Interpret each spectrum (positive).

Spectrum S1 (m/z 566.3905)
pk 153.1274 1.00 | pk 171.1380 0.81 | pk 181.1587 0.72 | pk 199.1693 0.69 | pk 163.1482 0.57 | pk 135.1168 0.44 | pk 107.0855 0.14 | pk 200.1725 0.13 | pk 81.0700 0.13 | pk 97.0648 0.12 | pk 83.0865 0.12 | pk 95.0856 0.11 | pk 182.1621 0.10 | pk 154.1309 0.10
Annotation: C28H56NO10+; most likely C28H52O10 as [M+NH4]+. No structure assigned. Class: Fatty Acyls. (p = 1.00). RT 5.3 min.
Ranked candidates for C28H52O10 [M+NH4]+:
CCCCCCCCCC(CC(=O)O)OC(=O)CC(CCCCCCC)OC1OC(CO)C(O)C(O)C1O (in silico): 0.09
CCCCCCCCCC(CC(=O)OC(CCCCCCC)CC(=O)O)OC1OC(CO)C(O)C(O)C1O (in silico): 0.06
none of these: 0.85
Peaks:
m/z 81.0700 C6H9+
m/z 83.0865 C6H11+
m/z 95.0856 C7H11+
m/z 97.0648 C6H9O+
m/z 107.0855 C8H11+
m/z 135.1168 C10H15+
m/z 153.1274 C10H17O+
m/z 163.1482 C12H19+
m/z 171.1380 C10H19O2+
m/z 181.1587 C12H21O+
m/z 199.1693 C12H23O2+

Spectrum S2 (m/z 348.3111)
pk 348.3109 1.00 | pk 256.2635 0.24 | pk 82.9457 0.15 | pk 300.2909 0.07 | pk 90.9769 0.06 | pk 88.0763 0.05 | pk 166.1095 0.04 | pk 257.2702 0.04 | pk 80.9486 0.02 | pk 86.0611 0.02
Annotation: Composition C19H42NO4+; not identified further. (p = 0.98). RT 4.7 min.
Peaks:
m/z 86.0611 C4H8NO+
m/z 88.0763 C4H10NO+
m/z 256.2635 C16H34NO+ loss of C3H8O3
m/z 300.2909 C18H38NO2+ loss of CH4O2
m/z 348.3109 C19H42NO4+ (precursor)

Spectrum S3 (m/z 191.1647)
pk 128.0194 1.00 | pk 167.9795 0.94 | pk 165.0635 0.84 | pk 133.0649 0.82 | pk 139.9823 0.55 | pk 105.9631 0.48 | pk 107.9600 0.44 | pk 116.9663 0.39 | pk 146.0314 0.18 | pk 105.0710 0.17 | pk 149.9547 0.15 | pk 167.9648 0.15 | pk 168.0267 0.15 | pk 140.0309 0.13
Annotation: Unknown. RT 3.4 min.

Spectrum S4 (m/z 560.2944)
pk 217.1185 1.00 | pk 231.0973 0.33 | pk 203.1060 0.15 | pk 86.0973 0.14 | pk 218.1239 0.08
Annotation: Composition C24H42N5O10+; not identified further. (p = 1.00). RT 1.8 min.
Peaks:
m/z 86.0973 C5H12N+
m/z 203.1060 C13H15O2+
m/z 217.1185 C9H17N2O4+
m/z 231.0973 C9H15N2O5+

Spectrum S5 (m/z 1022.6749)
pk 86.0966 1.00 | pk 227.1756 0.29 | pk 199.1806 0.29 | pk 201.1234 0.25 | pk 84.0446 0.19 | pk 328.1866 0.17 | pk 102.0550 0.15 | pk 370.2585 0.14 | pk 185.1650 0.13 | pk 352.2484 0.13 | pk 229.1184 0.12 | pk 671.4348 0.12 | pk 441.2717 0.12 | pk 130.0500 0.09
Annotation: C52H92N7O13+; most likely C52H91N7O13 as [M+H]+. No structure assigned. (p = 0.97). RT 5.8 min.
Ranked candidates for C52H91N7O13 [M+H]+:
CC(C)CCCCCCCCCC1CC(=O)NC(CCC(=O)O)C(=O)NC(CC(C)C)C(=O)NC(CC(C)C)C(=O)NC(C(C)C)C(=O)NC(CC(=O)O)C(=O)NC(CC(C)C)C(=O)NC(C(C)C)C(=O)O1: 0.44
CCC(C)CCCCCCCCC1CC(=O)NC(CCC(=O)O)C(=O)NC(CC(C)C)C(=O)NC(CC(C)C)C(=O)NC(C(C)C)C(=O)NC(CC(=O)O)C(=O)NC(CC(C)C)C(=O)NC(C(C)C)C(=O)O1: 0.12
CCCCCCCCCCCCCC1OC(=O)C(CC(C)C)NC(=O)C(CC(C)C)NC(=O)C(CC(=O)O)NC(=O)C(C(C)C)NC(=O)C(CC(C)C)NC(=O)C(C(C)C)NC(=O)C(CCC(=O)O)NC1=O: 0.04
none of these: 0.40
Peaks:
m/z 84.0446 C4H6NO+
m/z 86.0966 C5H12N+
m/z 102.0550 C4H8NO2+
m/z 130.0500 C5H8NO3+
m/z 185.1650 C10H21N2O+
m/z 199.1806 C11H23N2O+
m/z 201.1234 C9H17N2O3+
m/z 227.1756 C12H23N2O2+
m/z 229.1184 C10H17N2O4+
m/z 328.1866 C15H26N3O5+
m/z 352.2484 C20H34NO4+
m/z 370.2585 C20H36NO5+
m/z 441.2717 C21H37N4O6+

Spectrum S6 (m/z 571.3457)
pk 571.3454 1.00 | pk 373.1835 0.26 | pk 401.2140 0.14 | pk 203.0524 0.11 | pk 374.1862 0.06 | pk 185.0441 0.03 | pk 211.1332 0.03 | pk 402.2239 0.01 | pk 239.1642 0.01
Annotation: C28H52NaO10+; most likely C28H52O10 as [M+Na]+. No structure assigned. (p = 0.99). RT 5.3 min.
Ranked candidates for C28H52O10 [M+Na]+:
CCCCCCCCCC(CC(=O)O)OC(=O)CC(CCCCCCC)OC1OC(CO)C(O)C(O)C1O (in silico): 0.13
CCCCCCCCCC(CC(=O)OC(CCCCCCC)CC(=O)O)OC1OC(CO)C(O)C(O)C1O (in silico): 0.06
none of these: 0.81
Peaks:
m/z 185.0441 C8H9O5+
m/z 203.0524 C6H12NaO6+
m/z 211.1332 C12H19O3+
m/z 239.1642 C14H23O3+
m/z 373.1835 C16H30NaO8+
m/z 401.2140 C18H34NaO8+
m/z 571.3454 C28H52NaO10+ (precursor)

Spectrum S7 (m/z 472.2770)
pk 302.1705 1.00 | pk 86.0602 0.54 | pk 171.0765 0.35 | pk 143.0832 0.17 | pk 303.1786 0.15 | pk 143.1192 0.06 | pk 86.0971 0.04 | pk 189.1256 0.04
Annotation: C21H38N5O7+; most likely C21H37N5O7 as [M+H]+. No structure assigned. (p = 0.96). RT 2.4 min.
Peaks:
m/z 86.0602 C4H8NO+
m/z 86.0971 C5H12N+
m/z 171.0765 C7H11N2O3+
m/z 302.1705 C13H24N3O5+

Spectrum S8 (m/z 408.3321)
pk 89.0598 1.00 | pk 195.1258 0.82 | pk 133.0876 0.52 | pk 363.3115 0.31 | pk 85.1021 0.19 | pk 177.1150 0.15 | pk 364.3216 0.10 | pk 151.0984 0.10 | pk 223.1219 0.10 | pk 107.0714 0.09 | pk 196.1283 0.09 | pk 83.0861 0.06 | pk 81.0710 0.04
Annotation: Composition C21H46NO6+; not identified further. Class: Carboxylic acids and derivatives. (p = 0.91). RT 5.7 min.
Peaks:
m/z 83.0861 C6H11+
m/z 85.1021 C6H13+
m/z 195.1258 C11H17NO2+•
m/z 363.3115 C20H43O5+ loss of CH3NO

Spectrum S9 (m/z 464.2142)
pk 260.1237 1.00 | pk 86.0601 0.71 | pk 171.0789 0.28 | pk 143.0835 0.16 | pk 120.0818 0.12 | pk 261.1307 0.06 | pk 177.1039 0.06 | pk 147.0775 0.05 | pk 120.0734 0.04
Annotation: C21H30N5O7+; most likely C21H29N5O7 as [M+H]+. No structure assigned. Class: Carboxylic acids and derivatives. (p = 0.99). RT 1.7 min.
Ranked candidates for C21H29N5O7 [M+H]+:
CC(NC(=O)CNC(=O)C1CC(O)CN1C(=O)C(Cc1ccccc1)NC(=O)CN)C(=O)O (in silico): 0.22
none of these: 0.78
Peaks:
m/z 86.0601 C4H8NO+
m/z 120.0818 C8H10N+
m/z 171.0789 C10H9N3+•
m/z 260.1237 C10H18N3O5+

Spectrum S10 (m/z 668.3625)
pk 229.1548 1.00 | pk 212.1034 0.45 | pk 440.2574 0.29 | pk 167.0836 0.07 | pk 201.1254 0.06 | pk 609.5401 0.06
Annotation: C30H50N7O10+; most likely C30H49N7O10 as [M+H]+. No structure assigned. (p = 0.94). RT 2.4 min.
Peaks:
m/z 212.1034 C9H14N3O3+
m/z 229.1548 C11H21N2O3+

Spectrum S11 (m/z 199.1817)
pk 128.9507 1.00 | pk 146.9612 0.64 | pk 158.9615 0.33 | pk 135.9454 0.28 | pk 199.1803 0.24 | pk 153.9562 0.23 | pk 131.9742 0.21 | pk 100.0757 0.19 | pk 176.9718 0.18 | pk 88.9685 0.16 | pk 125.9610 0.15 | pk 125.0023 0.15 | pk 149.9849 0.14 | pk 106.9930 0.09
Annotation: Unknown. RT 4.3 min.

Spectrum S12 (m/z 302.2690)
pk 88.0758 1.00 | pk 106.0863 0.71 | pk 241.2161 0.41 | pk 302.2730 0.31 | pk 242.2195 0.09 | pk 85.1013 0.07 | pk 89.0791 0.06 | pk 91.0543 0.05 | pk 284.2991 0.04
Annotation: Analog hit: Lauryl diethanolamide | CCCCCCCCCCCC(=O)N(CCO)CCO | [M+H]+ | delta +14.0157 | +CH2. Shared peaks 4, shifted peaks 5. So [M+H]+ of C17H35NO3. Probably one more CH2 (methylated form or homolog); the site is not known. The link is tentative. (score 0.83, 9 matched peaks). RT 4.9 min.
Peaks:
m/z 85.1013 C6H13+
m/z 88.0758 C4H10NO+
m/z 106.0863 C4H12NO2+
m/z 241.2161 C15H29O2+ loss of C2H7NO

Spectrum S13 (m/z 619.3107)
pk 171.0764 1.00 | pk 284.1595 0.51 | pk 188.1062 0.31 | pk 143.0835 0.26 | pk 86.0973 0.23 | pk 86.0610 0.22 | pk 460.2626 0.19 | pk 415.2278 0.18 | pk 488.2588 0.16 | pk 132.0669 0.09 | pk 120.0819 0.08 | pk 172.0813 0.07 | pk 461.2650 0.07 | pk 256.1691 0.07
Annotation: C29H43N6O9+; most likely C29H42N6O9 as [M+H]+. No structure assigned. (p = 0.96). RT 2.5 min.
Ranked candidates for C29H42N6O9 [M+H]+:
CC(C)CC(NC(=O)CNC(=O)C1CC(O)CN1C(=O)C(Cc1ccccc1)NC(=O)CN)C(=O)N1CC(O)CC1C(=O)O (in silico): 0.12
CCC(C)C(NC(=O)CNC(=O)C1CC(O)CN1C(=O)C(Cc1ccccc1)NC(=O)CN)C(=O)N1CC(O)CC1C(=O)O (in silico): 0.03
none of these: 0.85
Peaks:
m/z 86.0610 C4H8NO+
m/z 86.0973 C5H12N+
m/z 171.0764 C7H11N2O3+
m/z 188.1062 C12H14NO+
m/z 256.1691 C17H22NO+
m/z 284.1595 C11H20N6O3+•
m/z 460.2626 C19H36N6O7+•

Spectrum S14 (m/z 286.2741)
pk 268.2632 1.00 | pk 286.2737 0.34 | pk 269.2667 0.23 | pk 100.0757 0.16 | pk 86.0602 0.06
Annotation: C17H36NO2+; most likely C17H35NO2 as [M+H]+. No structure assigned. (p = 0.91). RT 4.8 min.
Peaks:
m/z 86.0602 C4H8NO+
m/z 100.0757 C5H10NO+
m/z 268.2632 C17H34NO+ loss of H2O
m/z 286.2737 C17H36NO2+ (precursor)

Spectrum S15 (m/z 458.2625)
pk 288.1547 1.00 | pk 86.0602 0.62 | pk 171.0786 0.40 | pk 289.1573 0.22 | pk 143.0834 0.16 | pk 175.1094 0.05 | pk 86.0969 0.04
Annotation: C20H36N5O7+; most likely C20H35N5O7 as [M+H]+. No structure assigned. (p = 0.99). RT 2.0 min.
Peaks:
m/z 86.0602 C4H8NO+
m/z 86.0969 C5H12N+
m/z 171.0786 C10H9N3+•
m/z 288.1547 C12H22N3O5+

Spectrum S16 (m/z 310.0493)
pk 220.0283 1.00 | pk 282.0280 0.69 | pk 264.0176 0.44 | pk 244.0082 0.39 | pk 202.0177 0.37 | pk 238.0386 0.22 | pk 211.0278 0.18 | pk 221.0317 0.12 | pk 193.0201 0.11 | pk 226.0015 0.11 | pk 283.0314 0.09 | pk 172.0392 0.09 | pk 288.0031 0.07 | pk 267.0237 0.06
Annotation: No confident match or formula. RT 2.5 min.

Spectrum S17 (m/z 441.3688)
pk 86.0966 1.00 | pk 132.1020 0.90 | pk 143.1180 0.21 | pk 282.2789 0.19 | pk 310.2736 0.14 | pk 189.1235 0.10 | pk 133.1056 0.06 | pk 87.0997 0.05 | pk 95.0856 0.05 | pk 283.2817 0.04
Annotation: C25H49N2O4+; most likely C25H48N2O4 as [M+H]+. No structure assigned. (p = 0.93). RT 5.7 min.
Peaks:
m/z 86.0966 C5H12N+
m/z 95.0856 C7H11+
m/z 132.1020 C6H14NO2+
m/z 143.1180 C7H15N2O+
m/z 189.1235 C8H17N2O3+
m/z 282.2789 C18H36NO+
m/z 310.2736 C19H36NO2+

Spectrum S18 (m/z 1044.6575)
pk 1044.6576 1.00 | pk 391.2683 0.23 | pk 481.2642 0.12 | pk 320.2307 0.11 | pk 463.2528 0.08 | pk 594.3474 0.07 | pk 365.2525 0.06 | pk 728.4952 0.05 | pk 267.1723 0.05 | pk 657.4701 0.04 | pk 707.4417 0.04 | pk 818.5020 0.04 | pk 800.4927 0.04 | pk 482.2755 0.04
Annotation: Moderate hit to Surfactin B, CC(C)CCCCCCCCC1CC(=O)NC(CCC(=O)O)C(=O)NC(CC(C)C)C(=O)NC(CC(C)C)C(=O)NC(C(C)C)C(=O)NC(CC(=O)O)C(=O)NC(CC(C)C)C(=O)NC(CC(C)C)C(=O)O1; C52H91N7O13 as [M+Na]+. The formula is firmer than the structure. Chain, branch and double-bond positions are not determined. RT 5.7 min.
Peaks:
m/z 267.1723 C17H24NaO+
m/z 320.2307 C16H31N3NaO2+
m/z 1044.6576 C52H91N7NaO13+ (precursor)

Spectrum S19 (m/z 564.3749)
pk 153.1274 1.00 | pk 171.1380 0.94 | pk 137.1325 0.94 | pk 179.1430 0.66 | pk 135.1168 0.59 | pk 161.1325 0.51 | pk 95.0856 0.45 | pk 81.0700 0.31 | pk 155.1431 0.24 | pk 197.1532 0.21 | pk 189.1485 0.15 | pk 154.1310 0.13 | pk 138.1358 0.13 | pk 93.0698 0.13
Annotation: C28H54NO10+; most likely C28H50O10 as [M+NH4]+. No structure assigned. (p = 0.99). RT 5.2 min.
Peaks:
m/z 81.0700 C6H9+
m/z 93.0698 C7H9+
m/z 95.0856 C7H11+
m/z 135.1168 C10H15+
m/z 137.1325 C10H17+
m/z 153.1274 C10H17O+
m/z 155.1431 C10H19O+
m/z 161.1325 C12H17+
m/z 171.1380 C10H19O2+
m/z 179.1430 C12H19O+
m/z 189.1485 C10H21O3+
m/z 197.1532 C12H21O2+

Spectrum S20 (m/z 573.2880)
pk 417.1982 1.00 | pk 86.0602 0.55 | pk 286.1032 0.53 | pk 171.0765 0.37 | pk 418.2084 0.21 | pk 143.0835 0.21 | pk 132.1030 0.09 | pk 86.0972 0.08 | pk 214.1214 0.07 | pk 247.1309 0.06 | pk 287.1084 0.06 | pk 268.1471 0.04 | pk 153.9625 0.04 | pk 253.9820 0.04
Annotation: C24H41N6O10+; most likely C24H40N6O10 as [M+H]+. No structure assigned. (p = 0.97). RT 1.9 min.
Peaks:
m/z 86.0602 C4H8NO+
m/z 86.0972 C5H12N+
m/z 153.9625 CNO8+
m/z 171.0765 C7H11N2O3+
m/z 247.1309 C11H15N6O+
m/z 286.1032 C11H16N3O6+
m/z 417.1982 C17H29N4O8+
m/z 418.2084 C19H32NO9+

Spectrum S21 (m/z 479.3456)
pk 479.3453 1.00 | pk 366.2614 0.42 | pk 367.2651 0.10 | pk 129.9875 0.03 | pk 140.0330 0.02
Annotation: C25H48N2NaO5+; most likely C25H48N2O5 as [M+Na]+. No structure assigned. (p = 0.95). RT 5.5 min.
Peaks:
m/z 366.2614 C19H37NNaO4+
m/z 479.3453 C25H48N2NaO5+ (precursor)

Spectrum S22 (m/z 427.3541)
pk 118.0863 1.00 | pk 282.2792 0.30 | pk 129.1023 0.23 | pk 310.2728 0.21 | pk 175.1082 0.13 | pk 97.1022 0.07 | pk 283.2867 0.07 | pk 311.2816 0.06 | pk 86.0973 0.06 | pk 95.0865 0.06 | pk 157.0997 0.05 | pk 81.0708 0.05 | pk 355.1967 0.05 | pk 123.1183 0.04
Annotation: C24H47N2O4+; most likely C24H46N2O4 as [M+H]+. No structure assigned. Class: Carboxylic acids and derivatives. (p = 0.92). RT 5.6 min.
Peaks:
m/z 81.0708 C6H9+
m/z 86.0973 C5H12N+
m/z 95.0865 C7H11+
m/z 97.1022 C7H13+
m/z 118.0863 C5H12NO2+
m/z 129.1023 C6H13N2O+
m/z 175.1082 C7H15N2O3+
m/z 282.2792 C18H36NO+

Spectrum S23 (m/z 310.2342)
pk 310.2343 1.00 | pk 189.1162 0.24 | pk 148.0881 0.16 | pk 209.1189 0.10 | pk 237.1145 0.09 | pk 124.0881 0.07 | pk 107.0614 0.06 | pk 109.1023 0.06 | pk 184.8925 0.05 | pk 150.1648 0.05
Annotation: Unknown. RT 4.8 min.

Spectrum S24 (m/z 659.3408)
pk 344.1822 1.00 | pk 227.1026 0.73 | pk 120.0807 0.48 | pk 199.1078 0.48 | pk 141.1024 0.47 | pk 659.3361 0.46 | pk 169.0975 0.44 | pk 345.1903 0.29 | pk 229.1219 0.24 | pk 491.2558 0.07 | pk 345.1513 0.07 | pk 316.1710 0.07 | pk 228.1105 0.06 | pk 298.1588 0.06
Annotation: C32H47N6O9+; most likely C32H46N6O9 as [M+H]+. No structure assigned. (p = 0.97). RT 2.6 min.
Ranked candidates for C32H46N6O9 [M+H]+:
CC(N)C(=O)N1CCCC1C(=O)NC(Cc1ccccc1)C(=O)N1CCCC1C(=O)NC(CCC(=O)O)C(=O)NC(C(=O)O)C(C)C (in silico): 0.23
none of these: 0.77
Peaks:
m/z 120.0807 C8H10N+
m/z 141.1024 C7H13N2O+
m/z 169.0975 C8H13N2O2+
m/z 199.1078 C9H15N2O3+
m/z 227.1026 C10H15N2O4+
m/z 229.1219 C15H17O2+
m/z 298.1588 C22H20N+
m/z 316.1710 C10H26N3O8+
m/z 344.1822 C15H26N3O6+
m/z 345.1513 C12H21N6O6+
m/z 345.1903 C17H29O7+
m/z 491.2558 C29H35N2O5+
m/z 659.3361 C32H47N6O9+ (precursor)

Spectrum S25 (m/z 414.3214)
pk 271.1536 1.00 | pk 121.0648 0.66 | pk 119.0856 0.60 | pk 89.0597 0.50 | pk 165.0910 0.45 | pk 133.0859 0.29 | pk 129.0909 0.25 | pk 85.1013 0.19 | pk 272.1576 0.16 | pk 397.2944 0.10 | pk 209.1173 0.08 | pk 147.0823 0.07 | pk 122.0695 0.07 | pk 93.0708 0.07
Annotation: C23H44NO5+; most likely C23H40O5 as [M+NH4]+. No structure assigned. (p = 0.96). RT 5.4 min.
Ranked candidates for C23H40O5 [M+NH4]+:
nonoxynol 4, CCCCCCCCCc1ccc(OCCOCCOCCOCCO)cc1: 0.08
CCCCCCC(C)(C)c1ccc(OCCOCCOCCOCCO)cc1: 0.05
none of these: 0.87
Peaks:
m/z 85.1013 C6H13+
m/z 93.0708 C7H9+
m/z 119.0856 C9H11+
m/z 121.0648 C8H9O+
m/z 129.0909 C7H13O2+
m/z 165.0910 C10H13O2+
m/z 209.1173 C12H17O3+
m/z 271.1536 C14H23O5+
m/z 397.2944 C23H41O5+ loss of NH3

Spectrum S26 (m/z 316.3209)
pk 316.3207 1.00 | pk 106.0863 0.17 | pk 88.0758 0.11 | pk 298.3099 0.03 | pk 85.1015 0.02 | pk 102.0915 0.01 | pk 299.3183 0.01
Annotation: Composition C19H42NO2+; not identified further. (p = 1.00). RT 5.0 min.
Peaks:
m/z 85.1015 C6H13+
m/z 298.3099 C19H40NO+ loss of H2O
m/z 316.3207 C19H42NO2+ (precursor)

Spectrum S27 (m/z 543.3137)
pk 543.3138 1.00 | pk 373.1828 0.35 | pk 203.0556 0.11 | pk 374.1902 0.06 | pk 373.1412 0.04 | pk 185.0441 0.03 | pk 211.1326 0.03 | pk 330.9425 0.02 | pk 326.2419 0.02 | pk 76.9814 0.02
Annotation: C26H48NaO10+; most likely C26H48O10 as [M+Na]+. No structure assigned. (p = 0.99). RT 5.1 min.
Ranked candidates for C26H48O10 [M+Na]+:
CCCCCCCC(CC(=O)O)OC(=O)CC(CCCCCCC)OC1OC(CO)C(O)C(O)C1O (in silico): 0.18
none of these: 0.82
Peaks:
m/z 185.0441 C8H9O5+
m/z 203.0556 C8H11O6+
m/z 211.1326 C12H19O3+
m/z 373.1828 C16H30NaO8+
m/z 543.3138 C26H48NaO10+ (precursor)

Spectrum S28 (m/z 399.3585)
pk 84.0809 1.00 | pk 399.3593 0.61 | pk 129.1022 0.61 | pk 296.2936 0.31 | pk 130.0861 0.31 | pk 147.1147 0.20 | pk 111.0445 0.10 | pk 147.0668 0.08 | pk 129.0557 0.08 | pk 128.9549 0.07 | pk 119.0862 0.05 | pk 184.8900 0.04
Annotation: Level 2: Lys-C17:0 | C23H46N2O3 | [M+H]+ | CCCCCCCCCCCCCCCCC(=O)NC(CCCCN)C(=O)O Branching and double-bond position are not determined by this spectrum. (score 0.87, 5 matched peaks). RT 5.1 min.
Peaks:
m/z 84.0809 C5H10N+
m/z 129.1022 C6H13N2O+
m/z 130.0861 C6H12NO2+
m/z 399.3593 C23H47N2O3+ (precursor)

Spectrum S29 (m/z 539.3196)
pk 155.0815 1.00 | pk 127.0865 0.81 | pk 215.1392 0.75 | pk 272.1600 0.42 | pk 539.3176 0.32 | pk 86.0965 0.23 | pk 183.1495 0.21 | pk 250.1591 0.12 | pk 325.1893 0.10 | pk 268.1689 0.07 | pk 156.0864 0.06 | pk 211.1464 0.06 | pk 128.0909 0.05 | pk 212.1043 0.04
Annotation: C25H43N6O7+; most likely C25H42N6O7 as [M+H]+. No structure assigned. Class: Polypeptides. (p = 0.98). RT 2.2 min.
Ranked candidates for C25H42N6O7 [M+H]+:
CCC(C)C(NC(=O)C1CCCN1C(=O)CN)C(=O)NCC(=O)N1CCCC1C(=O)NC(C(=O)O)C(C)C: 0.25
CC(C)CC(NC(=O)C1CCCN1C(=O)CN)C(=O)NCC(=O)N1CCCC1C(=O)NC(C(=O)O)C(C)C (in silico): 0.06
none of these: 0.69
Peaks:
m/z 86.0965 C5H12N+
m/z 127.0865 C6H11N2O+
m/z 155.0815 C7H11N2O2+
m/z 183.1495 C10H19N2O+
m/z 215.1392 C10H19N2O3+
m/z 250.1591 C18H20N+
m/z 268.1689 C18H22NO+
m/z 272.1600 C12H22N3O4+
m/z 325.1893 C17H27NO5+•
m/z 539.3176 C25H43N6O7+ (precursor)

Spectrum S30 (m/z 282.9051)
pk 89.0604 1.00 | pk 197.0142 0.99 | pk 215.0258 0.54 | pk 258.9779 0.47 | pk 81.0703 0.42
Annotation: No annotation. RT 3.4 min.

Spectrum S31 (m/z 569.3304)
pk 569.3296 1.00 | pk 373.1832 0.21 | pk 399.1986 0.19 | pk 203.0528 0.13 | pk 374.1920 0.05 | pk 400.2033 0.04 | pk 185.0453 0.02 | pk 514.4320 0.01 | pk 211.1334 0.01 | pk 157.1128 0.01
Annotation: C28H50NaO10+; most likely C28H50O10 as [M+Na]+. No structure assigned. (p = 1.00). RT 5.2 min.
Peaks:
m/z 185.0453 C8H9O5+
m/z 203.0528 C6H12NaO6+
m/z 211.1334 C12H19O3+
m/z 373.1832 C16H30NaO8+
m/z 399.1986 C18H32NaO8+
m/z 569.3296 C28H50NaO10+ (precursor)

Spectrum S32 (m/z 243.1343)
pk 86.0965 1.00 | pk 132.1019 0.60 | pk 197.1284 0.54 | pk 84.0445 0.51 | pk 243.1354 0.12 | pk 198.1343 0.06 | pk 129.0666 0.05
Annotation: C11H19N2O4+; most likely C11H18N2O4 as [M+H]+. No structure assigned. (p = 0.90). RT 1.9 min.
Ranked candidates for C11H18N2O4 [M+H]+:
Pyroglutamylleucine, CC(C)CC(NC(=O)C1CCC(=O)N1)C(=O)O: 0.13
CC(C)CC1NC(=O)C(CCC(=O)O)NC1=O: 0.03
none of these: 0.84
Peaks:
m/z 84.0445 C4H6NO+
m/z 86.0965 C5H12N+
m/z 129.0666 C5H9N2O2+
m/z 132.1019 C6H14NO2+
m/z 197.1284 C10H17N2O2+ loss of CH2O2
m/z 243.1354 C11H19N2O4+ (precursor)

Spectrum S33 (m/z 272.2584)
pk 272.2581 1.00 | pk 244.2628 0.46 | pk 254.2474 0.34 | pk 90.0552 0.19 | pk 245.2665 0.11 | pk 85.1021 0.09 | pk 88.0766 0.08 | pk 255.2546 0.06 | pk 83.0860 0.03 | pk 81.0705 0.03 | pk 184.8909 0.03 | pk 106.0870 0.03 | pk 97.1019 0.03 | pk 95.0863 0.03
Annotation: Composition C16H34NO2+; not identified further. (p = 0.92). RT 5.3 min.
Peaks:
m/z 81.0705 C6H9+
m/z 83.0860 C6H11+
m/z 85.1021 C6H13+
m/z 88.0766 C4H10NO+
m/z 90.0552 C3H8NO2+
m/z 95.0863 C7H11+
m/z 97.1019 C7H13+
m/z 106.0870 C4H12NO2+
m/z 244.2628 C15H34NO+ loss of CO
m/z 254.2474 C16H32NO+ loss of H2O
m/z 272.2581 C16H34NO2+ (precursor)

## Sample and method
The study covers: Zea mays, Bacillus subtilis
Mass spectrometer: Q-Exactive
Preparation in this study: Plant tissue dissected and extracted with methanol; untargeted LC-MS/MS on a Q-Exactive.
Extract: methanol
Title: Corn-Bacillus Interaction V
